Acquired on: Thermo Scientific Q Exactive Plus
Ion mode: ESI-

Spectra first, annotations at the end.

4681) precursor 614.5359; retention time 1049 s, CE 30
57.0346|3.2
84.0454|36.4 = C4H6NO-
100.0403|6.4 = C4H6NO2-
239.2384|11.0 = C16H31O-
294.2805|7.9 = C19H36NO-
310.2752|13.0 = C19H36NO2-
342.3012|93.1 = C20H40NO3-
343.3056|5.0
356.3177|11.5 = C21H42NO3-
539.0204|4.2
568.5302|100.0 = C35H70NO4- (loss of CH2O2)
569.5336|22.3
4695) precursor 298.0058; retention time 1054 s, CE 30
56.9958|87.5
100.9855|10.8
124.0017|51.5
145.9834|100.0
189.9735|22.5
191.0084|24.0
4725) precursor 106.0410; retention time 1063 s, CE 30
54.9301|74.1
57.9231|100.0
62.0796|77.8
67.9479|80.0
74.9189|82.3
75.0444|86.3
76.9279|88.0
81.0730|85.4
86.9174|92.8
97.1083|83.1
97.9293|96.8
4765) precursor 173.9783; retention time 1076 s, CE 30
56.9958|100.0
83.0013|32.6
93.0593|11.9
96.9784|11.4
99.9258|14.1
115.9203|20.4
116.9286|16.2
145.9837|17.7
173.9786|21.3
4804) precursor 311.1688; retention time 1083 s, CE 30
96.9596|1.0
98.9557|0.6
183.0117|9.0 = C8H7O3S-
184.0185|1.5
197.0269|0.7 = C9H9O3S-
311.1684|100.0 = C17H27O3S- precursor
4814) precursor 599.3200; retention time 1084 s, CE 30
78.9590|20.0 = O3P-
96.9694|5.1 = H2O4P-
152.9957|52.2 = C3H6O5P-
223.0015|2.5
241.0119|32.3 = C6H10O8P-
283.2641|69.8 = C18H35O2-
284.2672|5.1
315.0488|12.4 = C9H16O10P-
419.2572|4.1 = C21H40O6P-
599.3202|100.0 = C27H52O12P- precursor

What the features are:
4681 (614.5359): Ion formula C36H72NO6-; adduct and structure open. Likely class: Sphingolipids. Confidence 1.00.
4695 (298.0058): No confident match or formula.
4725 (106.0410): Unknown.
4765 (173.9783): Unassigned.
4804 (311.1688): Likely formula C17H28O3S ([M-H]-, ion C17H27O3S-). Likely class: Benzene and substituted derivatives. Confidence 0.94.
Possible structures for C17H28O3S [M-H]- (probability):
47% 4-undecylbenzenesulfonic acid, CCCCCCCCCCCc1ccc(S(=O)(=O)O)cc1
5% 4-undecan-3-ylbenzenesulfonic acid, CCCCCCCCC(CC)c1ccc(S(=O)(=O)O)cc1
48% other
4814 (599.3200): lysophosphatidylinositol; LPI 18:0; C27H53O12P; [M-H]-.
